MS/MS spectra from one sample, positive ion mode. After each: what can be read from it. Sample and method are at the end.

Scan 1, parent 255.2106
**dominant [>50%]** 255.2110 [C19H27+ precursor]
**minor [5-20%]** 95.0858 [C7H11+]	105.0700 [C8H9+]	107.0859 [C8H11+]	109.1015 [C8H13+]	131.0857 [C10H11+]	133.1012 [C10H13+]	145.1013 [C11H13+]	147.1172 [C11H15+]	159.1174 [C12H15+]	161.1329 [C12H17+]	173.1332 [C13H17+]	199.1484 [C15H19+]
**trace [<5%]** 81.0703 [C6H9+]	157.1013 [C12H13+]	213.1644 [C16H21+]	227.1803 [C17H23+]	232.9300
Identity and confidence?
Ion formula C19H27+; adduct and structure open. Retention 3.6 min.

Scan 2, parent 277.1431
**dominant [>50%]** 163.0756 [C10H11O2+]	277.1436 [C16H21O4+ precursor]
**major [20-50%]** 135.0806 [C9H11O+]	231.1389 [C15H19O2+]	259.1333 [C16H19O3+]
**minor [5-20%]** 81.0703 [C6H9+]	93.0701 [C7H9+]	109.0651 [C7H9O+]	131.0859 [C10H11+]	139.0755 [C8H11O2+]	151.0751 [C9H11O2+]	157.1020 [C12H13+]	159.1178 [C12H15+]	185.1322 [C14H17+]	203.1067 [C13H15O2+]	213.1277 [C15H17O+]	217.1227 [C14H17O2+]	231.1758
Which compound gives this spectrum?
Likely formula C16H20O4 ([M+H]+, ion C16H21O4+). Retention 3.6 min.
Possible structures (probability): CC(=CCC1=C(C)C(=O)C(C)=C(C)C1=O)CCC(=O)O as [M+H]+, p=0.32 | CC1=C(C)C(=O)C(CCC2(C)CCC(=O)O2)=C(C)C1=O as [M+H]+, p=0.14 | Tocopheronic acid, CC1=C(C)C(=O)C(CCC(C)(O)CCC(=O)O)=C(C)C1=O as [M+H-H2O]+, p=0.07 | other, p=0.47

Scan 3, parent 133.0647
**dominant [>50%]** 105.0700 [C8H9+]	133.0650 [C9H9O+ precursor]
**major [20-50%]** 91.0542 [C7H7+]
**minor [5-20%]** 106.0734
**trace [<5%]** 65.9742	72.9374	79.0545	89.0023	92.0574	92.9480	109.9000	115.1231
Best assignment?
Ion formula C9H9O+; adduct and structure open. Retention 3.6 min.

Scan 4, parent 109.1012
**dominant [>50%]** 67.0546 [C5H7+]	87.0042	109.1012 [C8H13+ precursor]
**major [20-50%]** 81.0702 [C6H9+]
**minor [5-20%]** 55.0548 [C4H7+]	77.9991	79.0545 [C6H7+]	86.0066	96.0091
**trace [<5%]** 53.0391	65.0390	68.0578	69.9146	81.0337	85.0069	93.0575	99.9351	104.9088
What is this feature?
Ion formula C8H13+; adduct and structure open. Retention 3.4 min.

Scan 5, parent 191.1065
**dominant [>50%]** 163.1117 [C11H15O+]	191.1069 [C12H15O2+ precursor]
**major [20-50%]** 131.0857 [C10H11+]	145.1020 [C11H13+]	173.0966 [C12H13O+]
**minor [5-20%]** 67.0545 [C5H7+]	79.0546 [C6H7+]	93.0700 [C7H9+]	105.0704 [C8H9+]	107.0854 [C8H11+]	117.0704 [C9H9+]	119.0861 [C9H11+]	121.1012 [C9H13+]	129.0699 [C10H9+]	135.1172 [C10H15+]	139.9820	145.0645 [C10H9O+]	155.0857 [C12H11+]
Which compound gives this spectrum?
Ion formula C12H15O2+; adduct and structure open. Retention 3.5 min.

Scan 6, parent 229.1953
**dominant [>50%]** 171.1169 [C13H15+]	229.1955 [C17H25+ precursor]
**major [20-50%]** 147.1169 [C11H15+]	159.1169 [C12H15+]
**minor [5-20%]** 81.0702 [C6H9+]	95.0855 [C7H11+]	107.0858 [C8H11+]	119.0855 [C9H11+]	145.1012 [C11H13+]	147.0804	169.1015	173.1330 [C13H17+]
**trace [<5%]** 97.1014 [C7H13+]	105.0702 [C8H9+]	131.0860 [C10H11+]	133.1013 [C10H13+]	173.0975	211.1478
Annotation?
Ion formula C17H25+; adduct and structure open. Retention 3.6 min.

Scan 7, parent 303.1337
**dominant [>50%]** 180.1022 [C10H14NO2+]	257.1287 [C15H17N2O2+]
**major [20-50%]** 285.1233 [C16H17N2O3+]
**minor [5-20%]** 124.0759 [C7H10NO+]	229.1340 [C14H17N2O+]	243.1134 [C14H15N2O2+]	258.1327	303.1342 [C16H19N2O4+ precursor]
**trace [<5%]** 138.0917	181.1050	212.1061	228.0886	229.0987	240.1018	242.1037	259.1450	285.1848	286.1263
Which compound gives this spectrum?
Likely formula C16H18N2O4 ([M+H]+, ion C16H19N2O4+). Retention 3.6 min.
Possible structures for C16H18N2O4 [M+H]+ (probability): C=CC1=C(C)C(=CC2=C(C)C(CCC(=O)O)C(=O)N2)NC1=O, p=0.17 | other, p=0.83

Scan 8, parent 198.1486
**dominant [>50%]** 91.0543 [C7H7+]	126.0914 [C7H12NO+]
**major [20-50%]** 74.0969 [C4H12N+]	83.0858 [C6H11+]	115.9642
**minor [5-20%]** 55.0547 [C4H7+]	75.9450	100.0759 [C5H10NO+]	116.9623	125.0032	133.9748	152.0527	180.0490	198.1502 [C11H20NO2+ precursor]
**trace [<5%]** 58.9372	80.0555	107.0860 [C8H11+]	169.1016
Which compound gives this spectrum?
Ion formula C11H20NO2+; adduct and structure open. Retention 3.6 min.

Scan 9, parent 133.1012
**dominant [>50%]** 105.0701 [C8H9+]	133.1013 [C10H13+ precursor]
**major [20-50%]** 91.0544 [C7H7+]
**minor [5-20%]** 131.0855
**trace [<5%]** 55.0547	92.0498	98.0070	106.0732
Annotation?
Ion formula C10H13+; adduct and structure open. Retention 3.6 min.

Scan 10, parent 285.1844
**dominant [>50%]** 285.1848 [C19H25O2+ precursor]
**major [20-50%]** 239.1796 [C18H23+]
**minor [5-20%]** 83.9002	93.0701 [C7H9+]	115.9785	119.0854 [C9H11+]	145.1012 [C11H13+]	197.1330 [C15H17+]	243.1124	257.1284
What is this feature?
Ion formula C19H25O2+; adduct and structure open. Retention 3.6 min.
Possible structures for C19H24O2 [M+H]+ (probability): 3-(3,4-dimethylphenyl)adamantane-1-carboxylic acid, Cc1ccc(C23CC4CC(CC(C(=O)O)(C4)C2)C3)cc1C, p=0.20 | 4-hydroxy-3-(2,4,6-trimethylphenyl)spiro[4.5]dec-3-en-2-one, Cc1cc(C)c(C2=C(O)C3(CCCCC3)CC2=O)c(C)c1, p=0.04 | 6,6-dimethyl-3-phenyladamantane-1-carboxylic acid, CC1(C)C2CC3(C(=O)O)CC1CC(c1ccccc1)(C2)C3, p=0.04 | O=C1OCCC12CC1CC2C2C1C1C3CC(C4CCC43)C12, p=0.03 | other, p=0.69

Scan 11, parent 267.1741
**dominant [>50%]** 267.1750 [C19H23O+ precursor]
**major [20-50%]** 249.1640 [C19H21+]
**minor [5-20%]** 207.1176 [C16H15+]	209.1326 [C16H17+]	220.1258	221.1324 [C17H17+]	234.1407 [C18H18+•]
**trace [<5%]** 107.0856 [C8H11+]	130.0876	167.0844	175.8944	193.1018 [C15H13+]	205.1017 [C16H13+]	208.0980	219.1179 [C17H15+]	225.1284 [C16H17O+]	228.7980	249.1876
What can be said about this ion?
Ion formula C19H23O+; adduct and structure open. Retention 3.5 min.

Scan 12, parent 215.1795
**dominant [>50%]** 133.1013 [C10H13+]	215.1798 [C16H23+ precursor]
**major [20-50%]** 83.0858 [C6H11+]	147.1169 [C11H15+]	159.1171 [C12H15+]
**minor [5-20%]** 55.0548 [C4H7+]	105.0700 [C8H9+]	119.0856 [C9H11+]	145.1013 [C11H13+]	173.1327 [C13H17+]
**trace [<5%]** 81.0701 [C6H9+]	91.0542 [C7H7+]	95.0857 [C7H11+]	121.1010	131.0856 [C10H11+]	134.1047	135.1171	187.1482 [C14H19+]
Best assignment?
Ion formula C16H23+; adduct and structure open. Retention 3.6 min.

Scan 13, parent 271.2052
**dominant [>50%]** 271.2066 [C19H27O+ precursor]
**major [20-50%]** 253.1947 [C19H25+]
**minor [5-20%]** 93.0701 [C7H9+]	95.0858 [C7H11+]	105.0701 [C8H9+]	119.0860 [C9H11+]	121.1016 [C9H13+]	145.1020 [C11H13+]	147.1178 [C11H15+]	157.1016 [C12H13+]	159.1174 [C12H15+]	161.1333 [C12H17+]	175.1128 [C12H15O+]	183.1167 [C14H15+]	197.1335 [C15H17+]	211.1486 [C16H19+]	213.1643 [C16H21+]	225.1646 [C17H21+]
Identity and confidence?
Ion formula C19H27O+; adduct and structure open. Retention 3.5 min.

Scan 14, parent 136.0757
**dominant [>50%]** 136.0758 [C8H10NO+ precursor]
**minor [5-20%]** 91.0544 [C7H7+]	93.0699 [C7H9+]	126.0549
**trace [<5%]** 53.0391 [C4H5+]	67.0545 [C5H7+]	79.0544 [C6H7+]	81.0702 [C6H9+]	95.0493 [C6H7O+]	95.0855	107.0858	108.0810 [C7H10N+]	109.0650 [C7H9O+]	109.1013
Identity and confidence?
Ion formula C8H10NO+; adduct and structure open. Retention 3.3 min.

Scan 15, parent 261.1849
**dominant [>50%]** 261.1851 [C17H25O2+ precursor]
**major [20-50%]** 95.0857 [C7H11+]
**minor [5-20%]** 69.0703 [C5H9+]	81.0702 [C6H9+]	107.0859 [C8H11+]	109.1016 [C8H13+]	119.0861 [C9H11+]	133.1012 [C10H13+]	145.1015 [C11H13+]	147.1168 [C11H15+]	159.1170 [C12H15+]	173.0964 [C12H13O+]	183.1172 [C14H15+]	201.1640 [C15H21+]	215.1436 [C15H19O+]	225.1642 [C17H21+]	237.9070	243.1735 [C17H23O+]
What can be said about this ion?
Ion formula C17H25O2+; adduct and structure open. Retention 3.6 min.

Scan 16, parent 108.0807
**dominant [>50%]** 108.0808 [C7H10N+ precursor]
**major [20-50%]** 67.0547 [C5H7+]
**minor [5-20%]** 79.0544 [C6H7+]	81.0701 [C6H9+]	91.0541 [C7H7+]	93.0573 [C6H7N+•]
**trace [<5%]** 53.0390 [C4H5+]	54.9565	65.0390 [C5H5+]	80.0497 [C5H6N+]	85.0071	86.0066	105.0696
Best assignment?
Ion formula C7H10N+; adduct and structure open. Retention 3.4 min.

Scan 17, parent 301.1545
**dominant [>50%]** 148.0758 [C9H10NO+]
**minor [5-20%]** 124.0758 [C7H10NO+]	135.0677	136.0756 [C8H10NO+]	255.1132 [C15H15N2O2+]	255.2119	273.1592 [C16H21N2O2+]
**trace [<5%]** 95.0856	132.0809	133.1013	147.1171	149.0808	173.1330	227.1185	231.1495	259.1444 [C15H19N2O2+]	283.1090	301.1519 [C17H21N2O3+ precursor]
Which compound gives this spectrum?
Ion formula C17H21N2O3+; adduct and structure open. Retention 3.5 min.

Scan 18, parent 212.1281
**dominant [>50%]** 83.0857 [C6H11+]	126.0914 [C7H12NO+]	212.1284 [C11H18NO3+ precursor]
**major [20-50%]** 55.0548 [C4H7+]	138.1275 [C9H16N+]	166.1227 [C10H16NO+]	194.1175 [C11H16NO2+]
**minor [5-20%]** 88.0759 [C4H10NO+]	88.9528	97.1012 [C7H13+]	98.0603 [C5H8NO+]	124.1123 [C8H14N+]
**trace [<5%]** 84.9599	107.0855	131.0855 [C10H11+]	155.0851	157.1016	193.8826
Best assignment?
Ion formula C11H18NO3+; adduct and structure open. Retention 3.3 min.

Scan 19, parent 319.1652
**dominant [>50%]** 148.0759 [C9H10NO+]	166.0865 [C9H12NO2+]	194.0814 [C10H12NO3+]
**major [20-50%]** 273.1599 [C16H21N2O2+]
**minor [5-20%]** 124.0759 [C7H10NO+]	301.1538 [C17H21N2O3+]
**trace [<5%]** 106.0654	134.0602	136.0758	149.0811	150.0912	167.0897	176.0709 [C10H10NO2+]	178.0862	195.0849	231.1501 [C14H19N2O+]	256.0973	291.1704
What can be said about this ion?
Likely formula C17H22N2O4 ([M+H]+, ion C17H23N2O4+). Retention 3.6 min.

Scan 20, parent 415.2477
**dominant [>50%]** 415.2473 [C25H35O5+ precursor]
**major [20-50%]** 273.1485 [C17H21O3+]	397.2371 [C25H33O4+]
**minor [5-20%]** 81.0702 [C6H9+]	93.0701 [C7H9+]	95.0855 [C7H11+]	105.0699 [C8H9+]	107.0859 [C8H11+]	109.1014 [C8H13+]	135.0801 [C9H11O+]	145.1011 [C11H13+]	147.1169 [C11H15+]	171.1170 [C13H15+]	185.1322 [C14H17+]	227.1432 [C16H19O+]	369.2456	379.2281 [C25H31O3+]	379.3019
What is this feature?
Ion formula C25H35O5+; adduct and structure open. Retention 3.7 min.

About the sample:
Sample origin: Rattus norvegicus
Mass spectrometer: Q Exactive
Preparation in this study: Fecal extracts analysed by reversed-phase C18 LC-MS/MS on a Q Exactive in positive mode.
Treatment: control diet
Material: feces
Setting: chronic disruption of rhythms
Project: ONR Primary - Rat - fecal
Repository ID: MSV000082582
